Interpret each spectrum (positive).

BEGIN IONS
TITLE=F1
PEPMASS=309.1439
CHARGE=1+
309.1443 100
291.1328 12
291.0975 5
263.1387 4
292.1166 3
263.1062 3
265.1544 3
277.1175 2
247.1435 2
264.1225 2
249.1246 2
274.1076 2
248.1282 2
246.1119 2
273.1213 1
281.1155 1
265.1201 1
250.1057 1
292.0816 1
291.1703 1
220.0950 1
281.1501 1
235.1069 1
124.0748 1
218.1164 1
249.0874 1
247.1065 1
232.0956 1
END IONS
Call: Composition C15H21N2O5+; not identified further. Eluted at 143 s.
Peak formulas, by exact mass: m/z 309.1443 C15H21N2O5+ precursor; m/z 292.1166 C15H18NO5+; m/z 291.1328 C15H19N2O4+; m/z 277.1175 C14H17N2O4+; m/z 273.1213 C15H17N2O3+; m/z 265.1544 C14H21N2O3+; m/z 264.1225 C14H18NO4+; m/z 263.1387 C14H19N2O3+; m/z 250.1057 C13H16NO4+; m/z 248.1282 C14H18NO3+; m/z 247.1435 C14H19N2O2+; m/z 247.1065 C13H15N2O3+; m/z 246.1119 C14H16NO3+; m/z 235.1069 C12H15N2O3+; m/z 232.0956 C13H14NO3+; m/z 220.0950 C12H14NO3+; m/z 218.1164 C13H16NO2+; m/z 124.0748 C7H10NO+

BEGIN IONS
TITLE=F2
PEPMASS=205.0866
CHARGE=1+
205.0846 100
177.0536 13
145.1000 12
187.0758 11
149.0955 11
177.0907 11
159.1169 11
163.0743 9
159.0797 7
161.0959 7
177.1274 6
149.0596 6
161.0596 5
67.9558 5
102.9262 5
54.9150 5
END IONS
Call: Composition C12H13O3+; not identified further. Eluted at 9 s.
Peak formulas, by exact mass: m/z 205.0846 C12H13O3+ precursor; m/z 177.0907 C11H13O2+; m/z 177.0536 C10H9O3+; m/z 163.0743 C10H11O2+; m/z 161.0959 C11H13O+; m/z 161.0596 C10H9O2+; m/z 159.0797 C11H11O+; m/z 149.0955 C10H13O+; m/z 149.0596 C9H9O2+

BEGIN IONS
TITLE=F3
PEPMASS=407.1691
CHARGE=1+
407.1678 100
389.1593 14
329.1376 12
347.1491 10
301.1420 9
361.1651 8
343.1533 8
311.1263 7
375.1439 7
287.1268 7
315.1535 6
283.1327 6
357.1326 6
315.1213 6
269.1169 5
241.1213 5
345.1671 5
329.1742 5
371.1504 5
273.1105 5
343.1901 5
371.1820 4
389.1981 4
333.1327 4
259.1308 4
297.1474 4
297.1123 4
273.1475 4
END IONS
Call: Composition C21H27O8+; not identified further. Eluted at 352 s.
Peak formulas, by exact mass: m/z 407.1678 C21H27O8+ precursor; m/z 389.1593 C21H25O7+; m/z 375.1439 C20H23O7+; m/z 357.1326 C20H21O6+; m/z 347.1491 C19H23O6+; m/z 345.1671 C20H25O5+; m/z 343.1533 C20H23O5+; m/z 333.1327 C18H21O6+; m/z 329.1742 C20H25O4+; m/z 329.1376 C19H21O5+; m/z 315.1213 C18H19O5+; m/z 311.1263 C19H19O4+; m/z 301.1420 C18H21O4+; m/z 297.1474 C19H21O3+; m/z 297.1123 C18H17O4+; m/z 287.1268 C17H19O4+; m/z 283.1327 C18H19O3+; m/z 273.1475 C17H21O3+; m/z 273.1105 C16H17O4+; m/z 269.1169 C17H17O3+; m/z 241.1213 C16H17O2+

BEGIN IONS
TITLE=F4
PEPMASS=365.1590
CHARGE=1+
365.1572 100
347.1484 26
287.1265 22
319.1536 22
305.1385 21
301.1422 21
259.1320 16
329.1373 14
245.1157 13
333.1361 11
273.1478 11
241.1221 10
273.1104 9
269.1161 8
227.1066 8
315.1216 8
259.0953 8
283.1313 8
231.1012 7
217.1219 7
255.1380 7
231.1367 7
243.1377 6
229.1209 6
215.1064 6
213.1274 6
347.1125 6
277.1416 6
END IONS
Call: Ion C19H25O7+, likely [M+H]+ of C19H24O7; structure open. Eluted at 320 s.
Peak formulas, by exact mass: m/z 365.1572 C19H25O7+ precursor; m/z 347.1484 C19H23O6+; m/z 329.1373 C19H21O5+; m/z 319.1536 C18H23O5+; m/z 315.1216 C18H19O5+; m/z 301.1422 C18H21O4+; m/z 287.1265 C17H19O4+; m/z 283.1313 C18H19O3+; m/z 277.1416 C16H21O4+; m/z 273.1478 C17H21O3+; m/z 273.1104 C16H17O4+; m/z 269.1161 C17H17O3+; m/z 259.1320 C16H19O3+; m/z 259.0953 C15H15O4+; m/z 255.1380 C17H19O2+; m/z 245.1157 C15H17O3+; m/z 243.1377 C16H19O2+; m/z 241.1221 C16H17O2+; m/z 231.1367 C15H19O2+; m/z 231.1012 C14H15O3+; m/z 229.1209 C15H17O2+; m/z 227.1066 C15H15O2+; m/z 217.1219 C14H17O2+; m/z 215.1064 C14H15O2+; m/z 213.1274 C15H17O+

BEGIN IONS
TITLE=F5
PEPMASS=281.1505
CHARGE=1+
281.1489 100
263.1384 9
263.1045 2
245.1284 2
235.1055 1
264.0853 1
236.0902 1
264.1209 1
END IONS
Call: Composition C14H21N2O4+; not identified further. Eluted at 76 s.
Structure candidates for C14H20N2O4 [M+H]+, most likely first: NCCCC(NC(Cc1ccccc1)C(=O)O)C(=O)O (0.08); 2,5-bis(propylamino)terephthalic acid, CCCNc1cc(C(=O)O)c(NCCC)cc1C(=O)O (0.08); something else (0.84)
Peak formulas, by exact mass: m/z 281.1489 C14H21N2O4+ precursor; m/z 263.1384 C14H19N2O3+; m/z 245.1284 C14H17N2O2+; m/z 236.0902 C12H14NO4+

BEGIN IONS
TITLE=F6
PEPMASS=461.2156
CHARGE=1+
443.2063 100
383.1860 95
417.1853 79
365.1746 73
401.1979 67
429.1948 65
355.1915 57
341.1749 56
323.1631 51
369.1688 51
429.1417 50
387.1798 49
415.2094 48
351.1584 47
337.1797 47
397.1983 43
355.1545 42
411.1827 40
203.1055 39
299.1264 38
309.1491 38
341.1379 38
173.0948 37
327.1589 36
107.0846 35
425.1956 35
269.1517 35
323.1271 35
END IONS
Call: Composition C25H33O8+; not identified further. Eluted at 441 s.
Peak formulas, by exact mass: m/z 443.2063 C25H31O7+; m/z 425.1956 C25H29O6+; m/z 415.2094 C24H31O6+; m/z 397.1983 C24H29O5+; m/z 387.1798 C22H27O6+; m/z 369.1688 C22H25O5+; m/z 365.1746 C23H25O4+; m/z 351.1584 C22H23O4+; m/z 341.1749 C21H25O4+; m/z 341.1379 C20H21O5+; m/z 337.1797 C22H25O3+; m/z 327.1589 C20H23O4+; m/z 323.1631 C21H23O3+; m/z 299.1264 C18H19O4+; m/z 269.1517 C18H21O2+; m/z 203.1055 C13H15O2+; m/z 173.0948 C12H13O+; m/z 107.0846 C8H11+

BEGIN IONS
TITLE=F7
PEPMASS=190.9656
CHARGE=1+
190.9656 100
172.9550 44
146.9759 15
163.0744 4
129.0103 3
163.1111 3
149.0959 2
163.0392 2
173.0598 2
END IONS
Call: Ion C7H5Cl2O2+, likely [M+H]+ of C7H4Cl2O2; structure open. Class: Benzene and substituted derivatives. Eluted at 21 s.
Structure candidates for C7H4Cl2O2 [M+H]+, most likely first: 2,4-Dichlorobenzoic acid, O=C(O)c1ccc(Cl)cc1Cl (0.22); 2,6-dichlorobenzoic acid, O=C(O)c1c(Cl)cccc1Cl (0.10); 2,5-dichlorobenzoic acid, O=C(O)c1cc(Cl)ccc1Cl (0.09); 3,4-dichlorobenzoic acid, O=C(O)c1ccc(Cl)c(Cl)c1 (0.05); 2,3-dichlorobenzoic acid, O=C(O)c1cccc(Cl)c1Cl (0.05); something else (0.49)
Peak formulas, by exact mass: m/z 190.9656 C7H5Cl2O2+ precursor; m/z 172.9550 C7H3Cl2O+; m/z 146.9759 C6H5Cl2+

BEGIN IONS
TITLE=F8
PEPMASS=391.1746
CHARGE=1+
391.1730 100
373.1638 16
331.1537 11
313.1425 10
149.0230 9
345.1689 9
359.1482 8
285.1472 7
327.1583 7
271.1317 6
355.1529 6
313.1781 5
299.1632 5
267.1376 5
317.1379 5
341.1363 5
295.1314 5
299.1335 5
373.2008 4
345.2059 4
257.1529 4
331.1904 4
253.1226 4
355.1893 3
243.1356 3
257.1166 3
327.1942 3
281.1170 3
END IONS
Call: Composition C21H27O7+; not identified further. Eluted at 414 s.
Peak formulas, by exact mass: m/z 391.1730 C21H27O7+ precursor; m/z 373.1638 C21H25O6+; m/z 359.1482 C20H23O6+; m/z 355.1529 C21H23O5+; m/z 345.1689 C20H25O5+; m/z 341.1363 C20H21O5+; m/z 331.1537 C19H23O5+; m/z 327.1583 C20H23O4+; m/z 317.1379 C18H21O5+; m/z 313.1781 C20H25O3+; m/z 313.1425 C19H21O4+; m/z 299.1632 C19H23O3+; m/z 295.1314 C19H19O3+; m/z 285.1472 C18H21O3+; m/z 281.1170 C18H17O3+; m/z 271.1317 C17H19O3+; m/z 267.1376 C18H19O2+; m/z 257.1529 C17H21O2+; m/z 257.1166 C16H17O3+; m/z 149.0230 C8H5O3+

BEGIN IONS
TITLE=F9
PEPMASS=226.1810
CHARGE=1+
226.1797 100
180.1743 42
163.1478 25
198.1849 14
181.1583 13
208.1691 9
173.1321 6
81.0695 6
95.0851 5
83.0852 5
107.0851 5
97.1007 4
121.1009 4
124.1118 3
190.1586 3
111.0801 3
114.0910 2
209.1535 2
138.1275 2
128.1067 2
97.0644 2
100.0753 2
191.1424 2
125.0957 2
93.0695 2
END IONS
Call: Composition C13H24NO2+; not identified further. Eluted at 391 s.
Peak formulas, by exact mass: m/z 226.1797 C13H24NO2+ precursor; m/z 209.1535 C13H21O2+; m/z 208.1691 C13H22NO+; m/z 198.1849 C12H24NO+; m/z 191.1424 C13H19O+; m/z 190.1586 C13H20N+; m/z 181.1583 C12H21O+; m/z 180.1743 C12H22N+; m/z 173.1321 C13H17+; m/z 163.1478 C12H19+; m/z 138.1275 C9H16N+; m/z 128.1067 C7H14NO+; m/z 125.0957 C8H13O+; m/z 124.1118 C8H14N+; m/z 121.1009 C9H13+; m/z 114.0910 C6H12NO+; m/z 111.0801 C7H11O+; m/z 107.0851 C8H11+; m/z 100.0753 C5H10NO+; m/z 97.1007 C7H13+; m/z 97.0644 C6H9O+; m/z 95.0851 C7H11+; m/z 93.0695 C7H9+; m/z 83.0852 C6H11+; m/z 81.0695 C6H9+

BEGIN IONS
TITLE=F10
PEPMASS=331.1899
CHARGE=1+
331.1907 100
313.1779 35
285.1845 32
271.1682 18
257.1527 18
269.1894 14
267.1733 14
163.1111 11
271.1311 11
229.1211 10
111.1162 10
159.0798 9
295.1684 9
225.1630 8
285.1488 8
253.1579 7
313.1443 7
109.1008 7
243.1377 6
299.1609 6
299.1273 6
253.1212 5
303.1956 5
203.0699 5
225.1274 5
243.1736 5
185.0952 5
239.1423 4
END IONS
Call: Composition C20H27O4+; not identified further. Eluted at 471 s.
Peak formulas, by exact mass: m/z 331.1907 C20H27O4+ precursor; m/z 313.1779 C20H25O3+; m/z 303.1956 C19H27O3+; m/z 295.1684 C20H23O2+; m/z 285.1845 C19H25O2+; m/z 271.1682 C18H23O2+; m/z 271.1311 C17H19O3+; m/z 269.1894 C19H25O+; m/z 267.1733 C19H23O+; m/z 257.1527 C17H21O2+; m/z 253.1579 C18H21O+; m/z 253.1212 C17H17O2+; m/z 243.1736 C17H23O+; m/z 243.1377 C16H19O2+; m/z 239.1423 C17H19O+; m/z 229.1211 C15H17O2+; m/z 225.1630 C17H21+; m/z 225.1274 C16H17O+; m/z 203.0699 C12H11O3+; m/z 185.0952 C13H13O+; m/z 163.1111 C11H15O+; m/z 159.0798 C11H11O+; m/z 111.1162 C8H15+; m/z 109.1008 C8H13+

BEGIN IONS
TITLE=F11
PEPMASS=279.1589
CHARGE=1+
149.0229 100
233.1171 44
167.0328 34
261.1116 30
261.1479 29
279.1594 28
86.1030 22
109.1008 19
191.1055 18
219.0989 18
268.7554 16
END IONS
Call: Ion C16H23O4+, likely [M+H]+ of C16H22O4; structure open. Eluted at 14 s.
Structure candidates for C16H22O4 [M+H]+, most likely first: Dibutyl phthalate, CCCCOC(=O)c1ccccc1C(=O)OCCCC (0.10); MEHP, CCCCC(CC)COC(=O)c1ccccc1C(=O)O (0.04); Diisobutyl phthalate, CC(C)COC(=O)c1ccccc1C(=O)OCC(C)C (0.04); something else (0.82)
Peak formulas, by exact mass: m/z 279.1594 C16H23O4+ precursor; m/z 261.1479 C16H21O3+; m/z 233.1171 C14H17O3+; m/z 191.1055 C12H15O2+; m/z 167.0328 C8H7O4+; m/z 149.0229 C8H5O3+; m/z 109.1008 C8H13+

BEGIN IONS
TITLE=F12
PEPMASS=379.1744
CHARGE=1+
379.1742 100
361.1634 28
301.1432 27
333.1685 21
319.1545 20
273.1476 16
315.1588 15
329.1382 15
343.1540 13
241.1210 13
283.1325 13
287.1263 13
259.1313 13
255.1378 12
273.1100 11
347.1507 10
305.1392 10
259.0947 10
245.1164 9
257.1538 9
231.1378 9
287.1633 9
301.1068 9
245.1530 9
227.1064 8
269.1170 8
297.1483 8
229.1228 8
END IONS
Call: Ion C20H27O7+, likely [M+H]+ of C20H26O7; structure open. Eluted at 380 s.
Peak formulas, by exact mass: m/z 379.1742 C20H27O7+ precursor; m/z 361.1634 C20H25O6+; m/z 343.1540 C20H23O5+; m/z 333.1685 C19H25O5+; m/z 329.1382 C19H21O5+; m/z 315.1588 C19H23O4+; m/z 301.1432 C18H21O4+; m/z 301.1068 C17H17O5+; m/z 297.1483 C19H21O3+; m/z 287.1633 C18H23O3+; m/z 287.1263 C17H19O4+; m/z 283.1325 C18H19O3+; m/z 273.1476 C17H21O3+; m/z 273.1100 C16H17O4+; m/z 269.1170 C17H17O3+; m/z 259.1313 C16H19O3+; m/z 259.0947 C15H15O4+; m/z 255.1378 C17H19O2+; m/z 245.1530 C16H21O2+; m/z 245.1164 C15H17O3+; m/z 241.1210 C16H17O2+; m/z 231.1378 C15H19O2+; m/z 227.1064 C15H15O2+

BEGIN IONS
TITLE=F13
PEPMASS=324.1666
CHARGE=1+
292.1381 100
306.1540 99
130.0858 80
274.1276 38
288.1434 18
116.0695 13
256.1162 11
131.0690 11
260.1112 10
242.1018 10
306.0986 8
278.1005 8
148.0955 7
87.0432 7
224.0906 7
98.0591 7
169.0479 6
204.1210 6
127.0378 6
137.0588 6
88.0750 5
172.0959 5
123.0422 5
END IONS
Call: Ion C13H26NO8+, likely [M+H]+ of C13H25NO8; structure open. Class: Organooxygen compounds. Eluted at 53 s.
Peak formulas, by exact mass: m/z 306.1540 C13H24NO7+; m/z 292.1381 C12H22NO7+; m/z 288.1434 C13H22NO6+; m/z 274.1276 C12H20NO6+; m/z 260.1112 C11H18NO6+; m/z 256.1162 C12H18NO5+; m/z 242.1018 C11H16NO5+; m/z 224.0906 C11H14NO4+; m/z 172.0959 C8H14NO3+; m/z 148.0955 C6H14NO3+; m/z 137.0588 C8H9O2+; m/z 131.0690 C6H11O3+; m/z 130.0858 C6H12NO2+; m/z 127.0378 C6H7O3+; m/z 116.0695 C5H10NO2+; m/z 98.0591 C5H8NO+; m/z 88.0750 C4H10NO+; m/z 87.0432 C4H7O2+

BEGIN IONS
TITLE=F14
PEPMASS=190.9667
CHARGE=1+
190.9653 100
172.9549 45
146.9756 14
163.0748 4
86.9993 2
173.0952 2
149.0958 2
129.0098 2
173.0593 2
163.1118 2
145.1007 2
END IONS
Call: Ion C7H5Cl2O2+, likely [M+H]+ of C7H4Cl2O2; structure open. Class: Benzene and substituted derivatives. Eluted at 9 s.
Structure candidates for C7H4Cl2O2 [M+H]+, most likely first: 2,4-Dichlorobenzoic acid, O=C(O)c1ccc(Cl)cc1Cl (0.22); 2,6-dichlorobenzoic acid, O=C(O)c1c(Cl)cccc1Cl (0.10); 2,5-dichlorobenzoic acid, O=C(O)c1cc(Cl)ccc1Cl (0.09); 3,4-dichlorobenzoic acid, O=C(O)c1ccc(Cl)c(Cl)c1 (0.05); 2,3-dichlorobenzoic acid, O=C(O)c1cccc(Cl)c1Cl (0.05); something else (0.49)
Peak formulas, by exact mass: m/z 190.9653 C7H5Cl2O2+ precursor; m/z 172.9549 C7H3Cl2O+; m/z 146.9756 C6H5Cl2+; m/z 86.9993 C4H4Cl+

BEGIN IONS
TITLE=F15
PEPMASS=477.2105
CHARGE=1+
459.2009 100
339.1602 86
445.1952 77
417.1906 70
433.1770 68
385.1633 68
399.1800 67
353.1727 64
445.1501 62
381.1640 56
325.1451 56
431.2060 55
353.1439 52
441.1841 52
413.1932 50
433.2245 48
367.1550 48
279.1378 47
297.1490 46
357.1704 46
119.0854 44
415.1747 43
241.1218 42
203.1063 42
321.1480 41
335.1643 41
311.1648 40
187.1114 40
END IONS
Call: Composition C25H33O9+; not identified further. Eluted at 403 s.
Peak formulas, by exact mass: m/z 459.2009 C25H31O8+; m/z 431.2060 C24H31O7+; m/z 417.1906 C23H29O7+; m/z 415.1747 C23H27O7+; m/z 413.1932 C24H29O6+; m/z 399.1800 C23H27O6+; m/z 385.1633 C22H25O6+; m/z 353.1727 C22H25O4+; m/z 335.1643 C22H23O3+; m/z 279.1378 C19H19O2+; m/z 241.1218 C16H17O2+; m/z 203.1063 C13H15O2+; m/z 187.1114 C13H15O+; m/z 119.0854 C9H11+

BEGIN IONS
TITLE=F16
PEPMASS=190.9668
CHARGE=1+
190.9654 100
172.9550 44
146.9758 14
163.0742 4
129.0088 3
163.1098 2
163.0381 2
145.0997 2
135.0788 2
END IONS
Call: Ion C7H5Cl2O2+, likely [M+H]+ of C7H4Cl2O2; structure open. Class: Benzene and substituted derivatives. Eluted at 19 s.
Structure candidates for C7H4Cl2O2 [M+H]+, most likely first: 2,4-Dichlorobenzoic acid, O=C(O)c1ccc(Cl)cc1Cl (0.22); 2,6-dichlorobenzoic acid, O=C(O)c1c(Cl)cccc1Cl (0.10); 2,5-dichlorobenzoic acid, O=C(O)c1cc(Cl)ccc1Cl (0.09); 3,4-dichlorobenzoic acid, O=C(O)c1ccc(Cl)c(Cl)c1 (0.05); 2,3-dichlorobenzoic acid, O=C(O)c1cccc(Cl)c1Cl (0.05); something else (0.49)
Peak formulas, by exact mass: m/z 190.9654 C7H5Cl2O2+ precursor; m/z 172.9550 C7H3Cl2O+; m/z 146.9758 C6H5Cl2+

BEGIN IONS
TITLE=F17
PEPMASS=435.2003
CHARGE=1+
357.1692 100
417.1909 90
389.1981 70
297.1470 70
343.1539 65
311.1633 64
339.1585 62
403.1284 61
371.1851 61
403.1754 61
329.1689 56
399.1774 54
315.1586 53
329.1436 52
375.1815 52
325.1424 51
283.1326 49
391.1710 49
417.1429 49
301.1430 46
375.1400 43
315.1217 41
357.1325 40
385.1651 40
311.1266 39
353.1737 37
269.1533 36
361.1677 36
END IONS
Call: Composition C23H31O8+; not identified further. Eluted at 397 s.
Peak formulas, by exact mass: m/z 417.1909 C23H29O7+; m/z 399.1774 C23H27O6+; m/z 371.1851 C22H27O5+; m/z 357.1692 C21H25O5+; m/z 357.1325 C20H21O6+; m/z 353.1737 C22H25O4+; m/z 343.1539 C20H23O5+; m/z 339.1585 C21H23O4+; m/z 325.1424 C20H21O4+; m/z 315.1586 C19H23O4+; m/z 315.1217 C18H19O5+; m/z 311.1633 C20H23O3+; m/z 301.1430 C18H21O4+; m/z 297.1470 C19H21O3+; m/z 283.1326 C18H19O3+; m/z 269.1533 C18H21O2+

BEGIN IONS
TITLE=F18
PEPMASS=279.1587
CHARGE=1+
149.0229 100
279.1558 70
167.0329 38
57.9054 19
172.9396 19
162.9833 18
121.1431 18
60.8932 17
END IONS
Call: Ion C16H23O4+, likely [M+H]+ of C16H22O4; structure open. Eluted at 26 s.
Structure candidates for C16H22O4 [M+H]+, most likely first: Octyl hydrogen phthalate, CCCCCCCCOC(=O)c1ccccc1C(=O)O (0.30); Diisobutyl phthalate, CC(C)COC(=O)c1ccccc1C(=O)OCC(C)C (0.07); MEHP, CCCCC(CC)COC(=O)c1ccccc1C(=O)O (0.05); 2-Methyl butyl propyl phthalate, CCCOC(=O)c1ccccc1C(=O)OCC(C)CC (0.04); Dibutyl phthalate, CCCCOC(=O)c1ccccc1C(=O)OCCCC (0.03); something else (0.51)
Peak formulas, by exact mass: m/z 279.1558 C16H23O4+ precursor; m/z 167.0329 C8H7O4+; m/z 149.0229 C8H5O3+

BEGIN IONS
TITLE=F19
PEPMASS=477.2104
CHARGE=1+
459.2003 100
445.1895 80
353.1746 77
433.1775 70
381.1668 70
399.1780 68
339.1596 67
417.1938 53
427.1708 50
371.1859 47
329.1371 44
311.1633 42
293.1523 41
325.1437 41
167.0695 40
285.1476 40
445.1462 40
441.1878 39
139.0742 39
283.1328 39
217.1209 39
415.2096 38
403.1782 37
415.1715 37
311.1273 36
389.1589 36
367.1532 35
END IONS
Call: Composition C25H33O9+; not identified further. Eluted at 415 s.
Peak formulas, by exact mass: m/z 459.2003 C25H31O8+; m/z 441.1878 C25H29O7+; m/z 415.2096 C24H31O6+; m/z 399.1780 C23H27O6+; m/z 389.1589 C21H25O7+; m/z 381.1668 C23H25O5+; m/z 367.1532 C22H23O5+; m/z 353.1746 C22H25O4+; m/z 329.1371 C19H21O5+; m/z 311.1633 C20H23O3+; m/z 311.1273 C19H19O4+; m/z 293.1523 C20H21O2+; m/z 285.1476 C18H21O3+; m/z 283.1328 C18H19O3+; m/z 217.1209 C14H17O2+; m/z 167.0695 C9H11O3+; m/z 139.0742 C8H11O2+

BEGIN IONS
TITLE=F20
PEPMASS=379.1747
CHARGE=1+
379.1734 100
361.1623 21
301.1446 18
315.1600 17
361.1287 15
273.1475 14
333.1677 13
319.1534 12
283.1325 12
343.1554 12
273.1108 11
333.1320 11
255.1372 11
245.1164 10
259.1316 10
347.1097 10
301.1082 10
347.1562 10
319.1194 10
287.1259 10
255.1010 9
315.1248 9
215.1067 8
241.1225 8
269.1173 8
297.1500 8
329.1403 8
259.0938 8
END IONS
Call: Ion C20H27O7+, likely [M+H]+ of C20H26O7; structure open. Eluted at 331 s.
Peak formulas, by exact mass: m/z 379.1734 C20H27O7+ precursor; m/z 361.1623 C20H25O6+; m/z 333.1677 C19H25O5+; m/z 333.1320 C18H21O6+; m/z 319.1534 C18H23O5+; m/z 287.1259 C17H19O4+; m/z 283.1325 C18H19O3+; m/z 273.1475 C17H21O3+; m/z 273.1108 C16H17O4+; m/z 269.1173 C17H17O3+; m/z 259.1316 C16H19O3+; m/z 255.1372 C17H19O2+; m/z 245.1164 C15H17O3+; m/z 215.1067 C14H15O2+

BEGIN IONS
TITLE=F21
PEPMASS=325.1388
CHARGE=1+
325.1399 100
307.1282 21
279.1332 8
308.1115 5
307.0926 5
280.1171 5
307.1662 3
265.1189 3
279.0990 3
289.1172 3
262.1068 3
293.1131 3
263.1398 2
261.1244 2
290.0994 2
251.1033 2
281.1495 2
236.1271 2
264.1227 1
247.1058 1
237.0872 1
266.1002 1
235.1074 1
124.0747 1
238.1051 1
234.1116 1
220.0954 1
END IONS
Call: Ion C15H21N2O6+, likely [M+H]+ of C15H20N2O6; structure open. Eluted at 129 s.
Peak formulas, by exact mass: m/z 325.1399 C15H21N2O6+ precursor; m/z 308.1115 C15H18NO6+; m/z 307.1282 C15H19N2O5+; m/z 293.1131 C14H17N2O5+; m/z 289.1172 C15H17N2O4+; m/z 281.1495 C14H21N2O4+; m/z 280.1171 C14H18NO5+; m/z 279.1332 C14H19N2O4+; m/z 266.1002 C13H16NO5+; m/z 264.1227 C14H18NO4+; m/z 262.1068 C14H16NO4+; m/z 247.1058 C13H15N2O3+; m/z 236.1271 C13H18NO3+; m/z 235.1074 C12H15N2O3+; m/z 234.1116 C13H16NO3+; m/z 220.0954 C12H14NO3+; m/z 124.0747 C7H10NO+

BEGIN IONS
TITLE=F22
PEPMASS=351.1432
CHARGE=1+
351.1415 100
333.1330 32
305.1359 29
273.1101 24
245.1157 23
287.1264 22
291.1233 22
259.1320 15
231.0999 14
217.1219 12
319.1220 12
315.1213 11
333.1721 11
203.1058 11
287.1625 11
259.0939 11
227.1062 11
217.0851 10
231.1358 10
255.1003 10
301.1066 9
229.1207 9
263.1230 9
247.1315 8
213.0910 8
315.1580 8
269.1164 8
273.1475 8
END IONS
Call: Ion C18H23O7+, likely [M+H]+ of C18H22O7; structure open. Eluted at 298 s.
Peak formulas, by exact mass: m/z 351.1415 C18H23O7+ precursor; m/z 333.1330 C18H21O6+; m/z 315.1213 C18H19O5+; m/z 305.1359 C17H21O5+; m/z 301.1066 C17H17O5+; m/z 287.1264 C17H19O4+; m/z 273.1475 C17H21O3+; m/z 273.1101 C16H17O4+; m/z 269.1164 C17H17O3+; m/z 259.1320 C16H19O3+; m/z 255.1003 C16H15O3+; m/z 247.1315 C15H19O3+; m/z 245.1157 C15H17O3+; m/z 231.0999 C14H15O3+; m/z 229.1207 C15H17O2+; m/z 227.1062 C15H15O2+; m/z 217.1219 C14H17O2+; m/z 217.0851 C13H13O3+; m/z 213.0910 C14H13O2+; m/z 203.1058 C13H15O2+

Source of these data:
Source given for the study: environmental samples
Acquired on: Q Exactive
Run details: material: deep seawater dissolved organic matter; setting: Eastern Tropical North Pacific, deep water (>500 m)
Dataset: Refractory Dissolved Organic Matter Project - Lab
